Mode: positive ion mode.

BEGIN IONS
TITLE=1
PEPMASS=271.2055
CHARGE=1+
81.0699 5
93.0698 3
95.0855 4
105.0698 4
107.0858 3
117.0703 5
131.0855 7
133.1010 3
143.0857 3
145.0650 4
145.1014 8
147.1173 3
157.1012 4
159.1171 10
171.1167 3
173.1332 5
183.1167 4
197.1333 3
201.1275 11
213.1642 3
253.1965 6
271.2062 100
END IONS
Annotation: Composition C19H27O+; not identified further. (p = 1.00). It comes off at 649 s. Collision energy 32.
Fragment ions: 271.2062: C19H27O+ (precursor); 213.1642: C16H21+ (C3H6O lost); 201.1275: C14H17O+ (C5H10 lost); 197.1333: C15H17+ (C4H10O lost); 183.1167: C14H15+ (C5H12O lost); 173.1332: C13H17+ (C6H10O lost); 171.1167: C13H15+ (C6H12O lost); 159.1171: C12H15+ (C7H12O lost); 157.1012: C12H13+ (C7H14O lost); 147.1173: C11H15+ (C8H12O lost); 145.1014: C11H13+ (C8H14O lost); 145.0650: C10H9O+ (C9H18 lost); 143.0857: C11H11+ (C8H16O lost); 133.1010: C10H13+ (C9H14O lost); 131.0855: C10H11+ (C9H16O lost); 117.0703: C9H9+ (C10H18O lost); 107.0858: C8H11+ (C11H16O lost); 105.0698: C8H9+ (C11H18O lost); 95.0855: C7H11+ (C12H16O lost); 93.0698: C7H9+ (C12H18O lost); 81.0699: C6H9+ (C13H18O lost)

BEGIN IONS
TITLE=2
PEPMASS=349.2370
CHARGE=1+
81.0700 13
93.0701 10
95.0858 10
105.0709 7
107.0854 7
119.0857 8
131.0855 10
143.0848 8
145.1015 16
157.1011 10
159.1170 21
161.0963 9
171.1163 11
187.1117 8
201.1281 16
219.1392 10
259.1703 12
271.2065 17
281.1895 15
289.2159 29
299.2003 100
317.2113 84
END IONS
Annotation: Composition C21H33O4+; not identified further. (p = 1.00). It comes off at 649 s. Collision energy 32.
Fragment ions: 317.2113: C20H29O3+ (CH4O lost); 299.2003: C20H27O2+ (CH6O2 lost); 289.2159: C19H29O2+ (C2H4O2 lost); 281.1895: C20H25O+ (CH8O3 lost); 271.2065: C19H27O+ (C2H6O3 lost); 259.1703: C17H23O2+ (C4H10O2 lost); 201.1281: C14H17O+ (C7H16O3 lost); 187.1117: C13H15O+ (C8H18O3 lost); 171.1163: C13H15+ (C8H18O4 lost); 161.0963: C11H13O+ (C10H20O3 lost); 159.1170: C12H15+ (C9H18O4 lost); 157.1011: C12H13+ (C9H20O4 lost); 145.1015: C11H13+; 143.0848: C11H11+; 131.0855: C10H11+; 119.0857: C9H11+; 107.0854: C8H11+; 105.0709: C8H9+; 95.0858: C7H11+; 93.0701: C7H9+; 81.0700: C6H9+

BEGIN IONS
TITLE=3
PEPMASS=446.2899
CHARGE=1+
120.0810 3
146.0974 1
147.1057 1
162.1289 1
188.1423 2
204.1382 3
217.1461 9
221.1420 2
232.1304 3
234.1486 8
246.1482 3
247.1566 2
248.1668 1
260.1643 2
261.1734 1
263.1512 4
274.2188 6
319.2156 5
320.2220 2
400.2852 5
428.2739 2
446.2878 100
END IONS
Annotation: Composition C26H40NO5+; not identified further. (p = 0.91). It comes off at 649 s. Collision energy 32.
Fragment ions: 446.2878: C26H40NO5+ (precursor); 400.2852: C25H38NO3+ (CH2O2 lost); 320.2220: C19H30NO3+ (C7H10O2 lost); 319.2156: C19H29NO3+•; 263.1512: C15H21NO3+•; 261.1734: C16H23NO2+•; 260.1643: C16H22NO2+ (C10H18O3 lost); 247.1566: C15H21NO2+•; 246.1482: C15H20NO2+; 234.1486: C14H20NO2+; 221.1420: C13H19NO2+•; 217.1461: C14H19NO+•; 204.1382: C13H18NO+; 146.0974: C10H12N+; 120.0810: C8H10N+

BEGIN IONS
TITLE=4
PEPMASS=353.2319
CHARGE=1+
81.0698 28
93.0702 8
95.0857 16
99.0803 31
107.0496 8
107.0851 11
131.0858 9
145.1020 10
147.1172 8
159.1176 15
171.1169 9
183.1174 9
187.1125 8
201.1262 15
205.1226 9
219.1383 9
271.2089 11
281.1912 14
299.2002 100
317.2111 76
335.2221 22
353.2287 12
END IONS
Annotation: Composition C20H33O5+; not identified further. (p = 1.00). It comes off at 649 s. Collision energy 32.
Fragment ions: 353.2287: C20H33O5+ (precursor); 335.2221: C20H31O4+ (H2O lost); 317.2111: C20H29O3+ (2 H2O lost); 299.2002: C20H27O2+ (3 H2O lost); 281.1912: C20H25O+ (H8O4 lost); 219.1383: C14H19O2+ (C6H14O3 lost); 205.1226: C13H17O2+ (C7H16O3 lost); 187.1125: C13H15O+ (C7H18O4 lost); 183.1174: C14H15+ (C6H18O5 lost); 171.1169: C13H15+ (C7H18O5 lost); 159.1176: C12H15+ (C8H18O5 lost); 147.1172: C11H15+; 145.1020: C11H13+; 131.0858: C10H11+; 107.0851: C8H11+; 107.0496: C7H7O+; 99.0803: C6H11O+; 95.0857: C7H11+; 93.0702: C7H9+; 81.0698: C6H9+

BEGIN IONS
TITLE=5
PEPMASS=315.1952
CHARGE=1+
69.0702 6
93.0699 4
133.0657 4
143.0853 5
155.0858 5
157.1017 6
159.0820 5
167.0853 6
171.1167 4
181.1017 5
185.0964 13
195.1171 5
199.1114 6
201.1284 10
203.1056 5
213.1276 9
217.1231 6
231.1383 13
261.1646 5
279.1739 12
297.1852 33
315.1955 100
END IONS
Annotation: Composition C20H27O3+; not identified further. (p = 1.00). It comes off at 650 s. Collision energy 32.
Fragment ions: 315.1955: C20H27O3+ (precursor); 297.1852: C20H25O2+ (H2O lost); 279.1739: C20H23O+ (2 H2O lost); 261.1646: C20H21+ (3 H2O lost); 231.1383: C15H19O2+ (C5H8O lost); 217.1231: C14H17O2+ (C6H10O lost); 213.1276: C15H17O+ (C5H10O2 lost); 201.1284: C14H17O+ (C6H10O2 lost); 199.1114: C14H15O+ (C6H12O2 lost); 195.1171: C15H15+ (C5H12O3 lost); 185.0964: C13H13O+ (C7H14O2 lost); 181.1017: C14H13+ (C6H14O3 lost); 171.1167: C13H15+ (C7H12O3 lost); 167.0853: C13H11+ (C7H16O3 lost); 157.1017: C12H13+ (C8H14O3 lost); 155.0858: C12H11+ (C8H16O3 lost); 143.0853: C11H11+ (C9H16O3 lost); 133.0657: C9H9O+ (C11H18O2 lost); 93.0699: C7H9+; 69.0702: C5H9+

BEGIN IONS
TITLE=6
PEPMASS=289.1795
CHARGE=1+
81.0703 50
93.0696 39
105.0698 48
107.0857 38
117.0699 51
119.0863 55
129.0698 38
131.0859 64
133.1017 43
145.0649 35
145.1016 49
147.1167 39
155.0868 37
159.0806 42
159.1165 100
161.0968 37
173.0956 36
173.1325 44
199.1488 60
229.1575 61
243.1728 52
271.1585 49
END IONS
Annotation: Composition C18H25O3+; not identified further. (p = 0.99). It comes off at 651 s. Collision energy 32.
Fragment ions: 199.1488: C15H19+ (C3H6O3 lost); 173.1325: C13H17+ (C5H8O3 lost); 173.0956: C12H13O+ (C6H12O2 lost); 161.0968: C11H13O+ (C7H12O2 lost); 159.1165: C12H15+ (C6H10O3 lost); 159.0806: C11H11O+ (C7H14O2 lost); 147.1167: C11H15+ (C7H10O3 lost); 145.1016: C11H13+ (C7H12O3 lost); 145.0649: C10H9O+ (C8H16O2 lost); 133.1017: C10H13+ (C8H12O3 lost); 131.0859: C10H11+ (C8H14O3 lost); 129.0698: C10H9+ (C8H16O3 lost); 119.0863: C9H11+ (C9H14O3 lost); 117.0699: C9H9+ (C9H16O3 lost); 107.0857: C8H11+ (C10H14O3 lost); 105.0698: C8H9+ (C10H16O3 lost); 93.0696: C7H9+ (C11H16O3 lost); 81.0703: C6H9+

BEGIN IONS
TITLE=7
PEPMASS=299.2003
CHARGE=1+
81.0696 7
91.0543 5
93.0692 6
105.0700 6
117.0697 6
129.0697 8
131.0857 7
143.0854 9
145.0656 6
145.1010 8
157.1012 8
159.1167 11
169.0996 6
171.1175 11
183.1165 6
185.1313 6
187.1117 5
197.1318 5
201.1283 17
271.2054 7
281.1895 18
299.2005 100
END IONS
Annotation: Composition C20H27O2+; not identified further. (p = 1.00). It comes off at 652 s. Collision energy 32.
Fragment ions: 299.2005: C20H27O2+ (precursor); 281.1895: C20H25O+ (H2O lost); 271.2054: C19H27O+ (CO lost); 201.1283: C14H17O+ (C6H10O lost); 197.1318: C15H17+ (C5H10O2 lost); 187.1117: C13H15O+ (C7H12O lost); 183.1165: C14H15+ (C6H12O2 lost); 171.1175: C13H15+ (C7H12O2 lost); 159.1167: C12H15+ (C8H12O2 lost); 157.1012: C12H13+ (C8H14O2 lost); 145.1010: C11H13+ (C9H14O2 lost); 145.0656: C10H9O+ (C10H18O lost); 143.0854: C11H11+ (C9H16O2 lost); 131.0857: C10H11+ (C10H16O2 lost); 129.0697: C10H9+ (C10H18O2 lost); 117.0697: C9H9+ (C11H18O2 lost); 105.0700: C8H9+ (C12H18O2 lost); 93.0692: C7H9+; 91.0543: C7H7+; 81.0696: C6H9+

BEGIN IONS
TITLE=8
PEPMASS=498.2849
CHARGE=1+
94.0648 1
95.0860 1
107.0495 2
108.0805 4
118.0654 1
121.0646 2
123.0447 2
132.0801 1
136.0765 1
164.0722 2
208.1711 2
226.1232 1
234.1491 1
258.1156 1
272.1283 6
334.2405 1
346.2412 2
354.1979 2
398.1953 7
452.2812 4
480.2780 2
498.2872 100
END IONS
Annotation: Composition C29H40NO6+; not identified further. (p = 0.98). It comes off at 652 s. Collision energy 32.
Fragment ions: 498.2872: C29H40NO6+ (precursor); 452.2812: C28H38NO4+ (CH2O2 lost); 398.1953: C23H28NO5+ (C6H12O lost); 354.1979: C26H26O+•; 272.1283: C16H18NO3+; 234.1491: C14H20NO2+; 226.1232: C15H16NO+; 136.0765: C8H10NO+; 132.0801: C9H10N+; 123.0447: C7H7O2+; 121.0646: C8H9O+; 118.0654: C8H8N+; 108.0805: C7H10N+; 107.0495: C7H7O+; 95.0860: C7H11+; 94.0648: C6H8N+

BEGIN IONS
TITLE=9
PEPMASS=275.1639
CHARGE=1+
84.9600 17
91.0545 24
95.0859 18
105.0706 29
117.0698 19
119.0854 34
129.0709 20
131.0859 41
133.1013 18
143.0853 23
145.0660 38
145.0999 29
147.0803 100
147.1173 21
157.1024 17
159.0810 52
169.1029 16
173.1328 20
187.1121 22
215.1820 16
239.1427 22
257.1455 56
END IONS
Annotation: Composition C17H23O3+; not identified further. (p = 1.00). It comes off at 652 s. Collision energy 32.
Fragment ions: 239.1427: C17H19O+ (2 H2O lost); 187.1121: C13H15O+ (C4H8O2 lost); 173.1328: C13H17+ (C4H6O3 lost); 159.0810: C11H11O+ (C6H12O2 lost); 147.1173: C11H15+ (C6H8O3 lost); 147.0803: C10H11O+ (C7H12O2 lost); 143.0853: C11H11+ (C6H12O3 lost); 133.1013: C10H13+ (C7H10O3 lost); 131.0859: C10H11+ (C7H12O3 lost); 129.0709: C10H9+ (C7H14O3 lost); 119.0854: C9H11+ (C8H12O3 lost); 117.0698: C9H9+ (C8H14O3 lost); 105.0706: C8H9+ (C9H14O3 lost); 95.0859: C7H11+ (C10H12O3 lost); 91.0545: C7H7+ (C10H16O3 lost)

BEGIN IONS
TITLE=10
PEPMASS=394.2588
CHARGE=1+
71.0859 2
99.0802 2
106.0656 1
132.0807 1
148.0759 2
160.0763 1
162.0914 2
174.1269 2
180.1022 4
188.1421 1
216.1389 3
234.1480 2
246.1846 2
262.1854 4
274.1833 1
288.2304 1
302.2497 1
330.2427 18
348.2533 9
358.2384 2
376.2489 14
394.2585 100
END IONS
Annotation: Composition C22H36NO5+; not identified further. Class: Carboxylic acids and derivatives. (p = 1.00). It comes off at 652 s. Collision energy 32.
Fragment ions: 394.2585: C22H36NO5+ (precursor); 376.2489: C22H34NO4+ (H2O lost); 358.2384: C22H32NO3+ (2 H2O lost); 348.2533: C21H34NO3+ (CH2O2 lost); 330.2427: C21H32NO2+ (CH2O2 + H2O lost); 246.1846: C16H24NO+ (C6H12O4 lost); 216.1389: C14H18NO+ (C8H18O4 lost); 180.1022: C10H14NO2+; 174.1269: C12H16N+; 162.0914: C10H12NO+; 160.0763: C10H10NO+; 148.0759: C9H10NO+; 132.0807: C9H10N+; 106.0656: C7H8N+; 99.0802: C6H11O+; 71.0859: C5H11+

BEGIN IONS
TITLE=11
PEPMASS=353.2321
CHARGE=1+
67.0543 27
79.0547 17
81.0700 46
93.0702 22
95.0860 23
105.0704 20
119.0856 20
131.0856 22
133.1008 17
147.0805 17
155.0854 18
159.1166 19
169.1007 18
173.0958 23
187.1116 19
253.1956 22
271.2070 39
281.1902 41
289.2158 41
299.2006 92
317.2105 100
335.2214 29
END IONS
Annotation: Composition C20H33O5+; not identified further. (p = 1.00). It comes off at 653 s. Collision energy 32.
Fragment ions: 335.2214: C20H31O4+ (H2O lost); 317.2105: C20H29O3+ (2 H2O lost); 299.2006: C20H27O2+ (3 H2O lost); 289.2158: C19H29O2+ (CH2O2 + H2O lost); 281.1902: C20H25O+ (H8O4 lost); 253.1956: C19H25+ (CH8O5 lost); 187.1116: C13H15O+ (C7H18O4 lost); 173.0958: C12H13O+ (C8H20O4 lost); 169.1007: C13H13+ (C7H20O5 lost); 159.1166: C12H15+ (C8H18O5 lost); 155.0854: C12H11+ (C8H22O5 lost); 147.0805: C10H11O+; 133.1008: C10H13+; 131.0856: C10H11+; 119.0856: C9H11+; 105.0704: C8H9+; 95.0860: C7H11+; 93.0702: C7H9+; 81.0700: C6H9+; 79.0547: C6H7+; 67.0543: C5H7+

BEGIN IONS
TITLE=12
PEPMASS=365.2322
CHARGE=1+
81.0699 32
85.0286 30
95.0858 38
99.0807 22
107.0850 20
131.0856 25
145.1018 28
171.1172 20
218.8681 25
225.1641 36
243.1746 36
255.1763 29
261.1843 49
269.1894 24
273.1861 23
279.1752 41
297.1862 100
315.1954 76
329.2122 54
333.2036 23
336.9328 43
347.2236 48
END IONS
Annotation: Composition C21H33O5+; not identified further. (p = 0.96). It comes off at 653 s. Collision energy 32.
Fragment ions: 329.2122: C21H29O3+ (2 H2O lost); 315.1954: C20H27O3+ (CH6O2 lost); 297.1862: C20H25O2+ (CH8O3 lost); 279.1752: C20H23O+ (CH10O4 lost); 273.1861: C18H25O2+ (C3H8O3 lost); 269.1894: C19H25O+ (C2H8O4 lost); 261.1843: C17H25O2+ (C4H8O3 lost); 243.1746: C17H23O+ (C4H10O4 lost); 171.1172: C13H15+ (C8H18O5 lost); 145.1018: C11H13+; 131.0856: C10H11+; 107.0850: C8H11+; 99.0807: C6H11O+; 95.0858: C7H11+; 85.0286: C4H5O2+; 81.0699: C6H9+

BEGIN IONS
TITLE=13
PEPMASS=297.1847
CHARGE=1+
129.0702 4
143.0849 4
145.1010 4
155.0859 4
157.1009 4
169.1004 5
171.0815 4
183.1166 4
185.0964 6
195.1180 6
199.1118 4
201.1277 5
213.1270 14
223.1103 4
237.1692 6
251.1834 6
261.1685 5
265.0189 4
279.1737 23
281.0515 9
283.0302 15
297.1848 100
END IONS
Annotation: Composition C20H25O2+; not identified further. (p = 1.00). It comes off at 654 s. Collision energy 32.
Fragment ions: 297.1848: C20H25O2+ (precursor); 279.1737: C20H23O+ (H2O lost); 213.1270: C15H17O+ (C5H8O lost); 201.1277: C14H17O+ (C6H8O lost); 199.1118: C14H15O+ (C6H10O lost); 185.0964: C13H13O+ (C7H12O lost); 183.1166: C14H15+ (C6H10O2 lost); 171.0815: C12H11O+ (C8H14O lost); 169.1004: C13H13+ (C7H12O2 lost); 157.1009: C12H13+ (C8H12O2 lost); 155.0859: C12H11+ (C8H14O2 lost); 145.1010: C11H13+ (C9H12O2 lost); 143.0849: C11H11+ (C9H14O2 lost); 129.0702: C10H9+ (C10H16O2 lost)

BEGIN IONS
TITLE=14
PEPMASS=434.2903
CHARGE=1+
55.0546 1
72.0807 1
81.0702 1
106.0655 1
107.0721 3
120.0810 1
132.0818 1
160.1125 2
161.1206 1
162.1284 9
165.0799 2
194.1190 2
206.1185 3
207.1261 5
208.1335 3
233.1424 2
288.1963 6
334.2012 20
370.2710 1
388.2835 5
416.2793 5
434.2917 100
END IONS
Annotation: Composition C25H40NO5+; not identified further. (p = 0.98). It comes off at 654 s. Collision energy 32.
Fragment ions: 434.2917: C25H40NO5+ (precursor); 416.2793: C25H38NO4+ (H2O lost); 388.2835: C24H38NO3+ (CH2O2 lost); 334.2012: C19H28NO4+ (C6H12O lost); 288.1963: C18H26NO2+ (C7H14O3 lost); 208.1335: C12H18NO2+; 207.1261: C12H17NO2+•; 206.1185: C12H16NO2+; 162.1284: C11H16N+; 160.1125: C11H14N+; 132.0818: C9H10N+; 120.0810: C8H10N+; 107.0721: C7H9N+•; 106.0655: C7H8N+; 81.0702: C6H9+; 72.0807: C4H10N+; 55.0546: C4H7+

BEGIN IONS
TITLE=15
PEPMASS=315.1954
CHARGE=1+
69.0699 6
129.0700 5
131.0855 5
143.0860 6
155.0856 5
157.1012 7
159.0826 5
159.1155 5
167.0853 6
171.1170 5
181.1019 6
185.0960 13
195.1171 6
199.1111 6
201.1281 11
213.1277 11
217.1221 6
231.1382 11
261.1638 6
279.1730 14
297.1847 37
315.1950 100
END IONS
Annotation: Composition C20H27O3+; not identified further. (p = 1.00). It comes off at 655 s. Collision energy 32.
Ranked candidates for C20H28O4 [M+H-H2O]+: PGB3 (LMFA03010141), CCC=CCC(O)C=CC1=C(CC=CCCCC(=O)O)C(=O)CC1 (0.15); other (0.85)
Fragment ions: 315.1950: C20H27O3+ (precursor); 297.1847: C20H25O2+ (H2O lost); 261.1638: C20H21+ (3 H2O lost); 231.1382: C15H19O2+ (C5H8O lost); 217.1221: C14H17O2+ (C6H10O lost); 213.1277: C15H17O+ (C5H10O2 lost); 201.1281: C14H17O+ (C6H10O2 lost); 199.1111: C14H15O+ (C6H12O2 lost); 195.1171: C15H15+ (C5H12O3 lost); 185.0960: C13H13O+ (C7H14O2 lost); 181.1019: C14H13+ (C6H14O3 lost); 171.1170: C13H15+ (C7H12O3 lost); 167.0853: C13H11+ (C7H16O3 lost); 157.1012: C12H13+ (C8H14O3 lost); 155.0856: C12H11+ (C8H16O3 lost); 143.0860: C11H11+ (C9H16O3 lost); 131.0855: C10H11+ (C10H16O3 lost); 129.0700: C10H9+ (C10H18O3 lost); 69.0699: C5H9+

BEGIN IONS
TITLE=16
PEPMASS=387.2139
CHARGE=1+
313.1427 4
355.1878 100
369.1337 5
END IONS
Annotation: Composition C21H32NaO5+; not identified further. Another ion of the same compound would help confirm this. (p = 0.93). It comes off at 656 s. Collision energy 32.
Fragment ions: 355.1878: C20H28NaO4+ (CH4O lost)

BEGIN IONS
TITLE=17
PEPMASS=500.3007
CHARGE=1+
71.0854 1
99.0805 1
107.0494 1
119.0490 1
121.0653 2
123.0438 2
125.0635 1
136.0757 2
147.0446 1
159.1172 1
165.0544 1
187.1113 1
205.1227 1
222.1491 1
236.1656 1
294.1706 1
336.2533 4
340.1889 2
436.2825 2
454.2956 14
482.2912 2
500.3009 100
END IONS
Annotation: Composition C29H42NO6+; not identified further. Class: Carboxylic acids and derivatives. (p = 0.99). It comes off at 656 s. Collision energy 32.
Fragment ions: 500.3009: C29H42NO6+ (precursor); 482.2912: C29H40NO5+ (H2O lost); 454.2956: C28H40NO4+ (CH2O2 lost); 436.2825: C25H40O6+•; 340.1889: C18H28O6+•; 336.2533: C20H34NO3+ (C9H8O3 lost); 294.1706: C16H24NO4+; 236.1656: C14H22NO2+; 222.1491: C13H20NO2+; 205.1227: C13H17O2+; 187.1113: C13H15O+; 165.0544: C9H9O3+; 159.1172: C12H15+; 147.0446: C9H7O2+; 136.0757: C8H10NO+; 123.0438: C7H7O2+; 121.0653: C8H9O+; 119.0490: C8H7O+; 107.0494: C7H7O+; 99.0805: C6H11O+; 71.0854: C5H11+

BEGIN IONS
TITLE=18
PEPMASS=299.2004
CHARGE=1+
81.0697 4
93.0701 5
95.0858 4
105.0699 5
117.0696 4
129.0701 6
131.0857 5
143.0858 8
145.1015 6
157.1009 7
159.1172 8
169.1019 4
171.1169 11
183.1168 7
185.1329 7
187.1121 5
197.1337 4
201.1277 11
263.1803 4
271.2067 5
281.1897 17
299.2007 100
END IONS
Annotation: Composition C20H27O2+; not identified further. (p = 1.00). It comes off at 656 s. Collision energy 32.
Fragment ions: 299.2007: C20H27O2+ (precursor); 281.1897: C20H25O+ (H2O lost); 271.2067: C19H27O+ (CO lost); 263.1803: C20H23+ (2 H2O lost); 201.1277: C14H17O+ (C6H10O lost); 187.1121: C13H15O+ (C7H12O lost); 185.1329: C14H17+ (C6H10O2 lost); 183.1168: C14H15+ (C6H12O2 lost); 171.1169: C13H15+ (C7H12O2 lost); 169.1019: C13H13+ (C7H14O2 lost); 159.1172: C12H15+ (C8H12O2 lost); 157.1009: C12H13+ (C8H14O2 lost); 145.1015: C11H13+ (C9H14O2 lost); 143.0858: C11H11+ (C9H16O2 lost); 131.0857: C10H11+ (C10H16O2 lost); 129.0701: C10H9+ (C10H18O2 lost); 117.0696: C9H9+ (C11H18O2 lost); 105.0699: C8H9+ (C12H18O2 lost); 95.0858: C7H11+; 93.0701: C7H9+; 81.0697: C6H9+

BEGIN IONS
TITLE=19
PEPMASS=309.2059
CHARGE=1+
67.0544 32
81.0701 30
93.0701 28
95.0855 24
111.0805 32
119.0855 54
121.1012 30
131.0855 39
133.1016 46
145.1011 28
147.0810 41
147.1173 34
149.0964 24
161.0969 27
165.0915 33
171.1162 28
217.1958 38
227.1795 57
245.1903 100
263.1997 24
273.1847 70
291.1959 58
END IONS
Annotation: Composition C18H29O4+; not identified further. (p = 0.99). It comes off at 657 s. Collision energy 32.
Fragment ions: 291.1959: C18H27O3+ (H2O lost); 273.1847: C18H25O2+ (2 H2O lost); 245.1903: C17H25O+ (CH2O2 + H2O lost); 227.1795: C17H23+ (CH6O4 lost); 217.1958: C16H25+ (C2H4O4 lost); 165.0915: C10H13O2+ (C8H16O2 lost); 161.0969: C11H13O+ (C7H16O3 lost); 149.0964: C10H13O+ (C8H16O3 lost); 147.1173: C11H15+ (C7H14O4 lost); 147.0810: C10H11O+ (C8H18O3 lost); 145.1011: C11H13+ (C7H16O4 lost); 133.1016: C10H13+ (C8H16O4 lost); 131.0855: C10H11+ (C8H18O4 lost); 121.1012: C9H13+ (C9H16O4 lost); 119.0855: C9H11+ (C9H18O4 lost); 111.0805: C7H11O+ (C11H18O3 lost); 95.0855: C7H11+; 93.0701: C7H9+; 81.0701: C6H9+; 67.0544: C5H7+

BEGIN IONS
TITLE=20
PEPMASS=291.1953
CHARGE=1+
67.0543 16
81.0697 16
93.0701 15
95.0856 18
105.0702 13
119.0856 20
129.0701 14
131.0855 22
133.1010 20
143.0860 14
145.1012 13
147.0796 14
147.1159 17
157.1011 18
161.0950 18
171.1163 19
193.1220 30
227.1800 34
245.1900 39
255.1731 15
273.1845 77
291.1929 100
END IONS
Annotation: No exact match. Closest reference: parthenolide, C=C1C(=O)OC2C1CCC(C)=CCCC1(C)OC21 ([M+H]+ 249.1485), shifted by +42.0470 (+C3H6). 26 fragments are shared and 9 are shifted. That gives C18H26O3 ([M+H]+). The formula is firmer than the structure. May be an in-source fragment of scan 19. It comes off at 657 s. Collision energy 32.
Fragment ions: 291.1929: C18H27O3+ (precursor); 273.1845: C18H25O2+ (H2O lost); 245.1900: C17H25O+ (CH2O2 lost); 227.1800: C17H23+ (CH2O2 + H2O lost); 193.1220: C12H17O2+ (C6H10O lost); 171.1163: C13H15+ (C5H12O3 lost); 157.1011: C12H13+ (C6H14O3 lost); 147.0796: C10H11O+ (C8H16O2 lost); 145.1012: C11H13+ (C7H14O3 lost); 143.0860: C11H11+ (C7H16O3 lost); 133.1010: C10H13+ (C8H14O3 lost); 131.0855: C10H11+ (C8H16O3 lost); 129.0701: C10H9+ (C8H18O3 lost); 119.0856: C9H11+ (C9H16O3 lost); 105.0702: C8H9+ (C10H18O3 lost); 95.0856: C7H11+ (C11H16O3 lost); 93.0701: C7H9+ (C11H18O3 lost); 81.0697: C6H9+; 67.0543: C5H7+

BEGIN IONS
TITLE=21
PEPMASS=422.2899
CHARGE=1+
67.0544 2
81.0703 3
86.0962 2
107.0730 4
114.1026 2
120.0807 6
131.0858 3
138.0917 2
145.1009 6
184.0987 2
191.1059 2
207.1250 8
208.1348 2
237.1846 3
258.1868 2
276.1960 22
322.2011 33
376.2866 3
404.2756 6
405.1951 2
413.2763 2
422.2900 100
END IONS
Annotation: Composition C24H40NO5+; not identified further. (p = 0.97). It comes off at 657 s. Collision energy 32.
Fragment ions: 422.2900: C24H40NO5+ (precursor); 322.2011: C18H28NO4+ (C6H12O lost); 276.1960: C17H26NO2+ (C7H14O3 lost); 237.1846: C15H25O2+ (C9H15NO3 lost); 207.1250: C12H17NO2+•; 191.1059: C12H15O2+; 145.1009: C11H13+; 138.0917: C8H12NO+; 131.0858: C10H11+; 120.0807: C8H10N+; 107.0730: C7H9N+•; 86.0962: C5H12N+; 81.0703: C6H9+; 67.0544: C5H7+

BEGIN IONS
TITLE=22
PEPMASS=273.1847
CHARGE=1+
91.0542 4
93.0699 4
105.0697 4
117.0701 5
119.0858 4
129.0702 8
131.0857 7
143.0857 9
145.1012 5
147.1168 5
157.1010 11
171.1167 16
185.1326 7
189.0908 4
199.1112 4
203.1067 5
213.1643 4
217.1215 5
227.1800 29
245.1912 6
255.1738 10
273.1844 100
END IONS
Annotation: Composition C18H25O2+; not identified further. (p = 1.00). It comes off at 657 s. Collision energy 32.
Fragment ions: 273.1844: C18H25O2+ (precursor); 255.1738: C18H23O+ (H2O lost); 227.1800: C17H23+ (CH2O2 lost); 217.1215: C14H17O2+ (C4H8 lost); 213.1643: C16H21+ (C2H4O2 lost); 203.1067: C13H15O2+ (C5H10 lost); 199.1112: C14H15O+ (C4H10O lost); 189.0908: C12H13O2+ (C6H12 lost); 185.1326: C14H17+ (C4H8O2 lost); 171.1167: C13H15+ (C5H10O2 lost); 157.1010: C12H13+ (C6H12O2 lost); 147.1168: C11H15+ (C7H10O2 lost); 145.1012: C11H13+ (C7H12O2 lost); 143.0857: C11H11+ (C7H14O2 lost); 131.0857: C10H11+ (C8H14O2 lost); 129.0702: C10H9+ (C8H16O2 lost); 119.0858: C9H11+ (C9H14O2 lost); 117.0701: C9H9+ (C9H16O2 lost); 105.0697: C8H9+ (C10H16O2 lost); 93.0699: C7H9+ (C11H16O2 lost); 91.0542: C7H7+ (C11H18O2 lost)

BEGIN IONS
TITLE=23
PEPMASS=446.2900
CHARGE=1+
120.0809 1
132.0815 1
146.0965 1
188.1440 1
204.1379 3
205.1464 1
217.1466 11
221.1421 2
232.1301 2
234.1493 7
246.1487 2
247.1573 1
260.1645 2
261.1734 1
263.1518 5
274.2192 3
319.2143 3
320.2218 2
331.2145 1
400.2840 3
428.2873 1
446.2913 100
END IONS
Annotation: Composition C26H40NO5+; not identified further. (p = 0.91). It comes off at 658 s. Collision energy 32.
Fragment ions: 446.2913: C26H40NO5+ (precursor); 400.2840: C25H38NO3+ (CH2O2 lost); 320.2218: C19H30NO3+ (C7H10O2 lost); 319.2143: C19H29NO3+•; 263.1518: C15H21NO3+•; 260.1645: C16H22NO2+ (C10H18O3 lost); 247.1573: C15H21NO2+•; 246.1487: C15H20NO2+; 234.1493: C14H20NO2+; 221.1421: C13H19NO2+•; 217.1466: C14H19NO+•; 205.1464: C13H19NO+•; 204.1379: C13H18NO+; 188.1440: C13H18N+; 146.0965: C10H12N+; 132.0815: C9H10N+; 120.0809: C8H10N+

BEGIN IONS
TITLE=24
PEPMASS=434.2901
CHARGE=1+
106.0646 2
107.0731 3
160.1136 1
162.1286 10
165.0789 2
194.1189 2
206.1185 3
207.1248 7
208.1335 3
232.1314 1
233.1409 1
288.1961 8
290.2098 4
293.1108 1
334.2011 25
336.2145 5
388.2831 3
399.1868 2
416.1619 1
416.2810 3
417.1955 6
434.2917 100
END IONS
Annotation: Composition C25H40NO5+; not identified further. (p = 0.98). It comes off at 658 s. Collision energy 32.
Fragment ions: 434.2917: C25H40NO5+ (precursor); 416.2810: C25H38NO4+ (H2O lost); 334.2011: C19H28NO4+ (C6H12O lost); 288.1961: C18H26NO2+ (C7H14O3 lost); 208.1335: C12H18NO2+; 207.1248: C12H17NO2+•; 206.1185: C12H16NO2+; 162.1286: C11H16N+; 107.0731: C7H9N+•; 106.0646: C7H8N+

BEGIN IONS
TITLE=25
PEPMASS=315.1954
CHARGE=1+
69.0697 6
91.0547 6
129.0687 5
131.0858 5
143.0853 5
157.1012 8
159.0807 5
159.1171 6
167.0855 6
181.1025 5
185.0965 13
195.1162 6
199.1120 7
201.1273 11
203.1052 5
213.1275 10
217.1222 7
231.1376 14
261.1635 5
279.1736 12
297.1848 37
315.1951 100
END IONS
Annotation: Composition C20H27O3+; not identified further. (p = 1.00). It comes off at 659 s. Collision energy 32.
Fragment ions: 315.1951: C20H27O3+ (precursor); 297.1848: C20H25O2+ (H2O lost); 279.1736: C20H23O+ (2 H2O lost); 261.1635: C20H21+ (3 H2O lost); 231.1376: C15H19O2+ (C5H8O lost); 217.1222: C14H17O2+ (C6H10O lost); 213.1275: C15H17O+ (C5H10O2 lost); 201.1273: C14H17O+ (C6H10O2 lost); 199.1120: C14H15O+ (C6H12O2 lost); 195.1162: C15H15+ (C5H12O3 lost); 185.0965: C13H13O+ (C7H14O2 lost); 167.0855: C13H11+ (C7H16O3 lost); 159.1171: C12H15+ (C8H12O3 lost); 159.0807: C11H11O+ (C9H16O2 lost); 157.1012: C12H13+ (C8H14O3 lost); 143.0853: C11H11+ (C9H16O3 lost); 131.0858: C10H11+ (C10H16O3 lost); 91.0547: C7H7+; 69.0697: C5H9+

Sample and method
Organism: Homo sapiens
Mass spectrometer: Thermo Q Exactive HF-X Orbitrap
Material: seminal plasma
Clinical group: normal semen quality
Birth outcome: Live birth
Run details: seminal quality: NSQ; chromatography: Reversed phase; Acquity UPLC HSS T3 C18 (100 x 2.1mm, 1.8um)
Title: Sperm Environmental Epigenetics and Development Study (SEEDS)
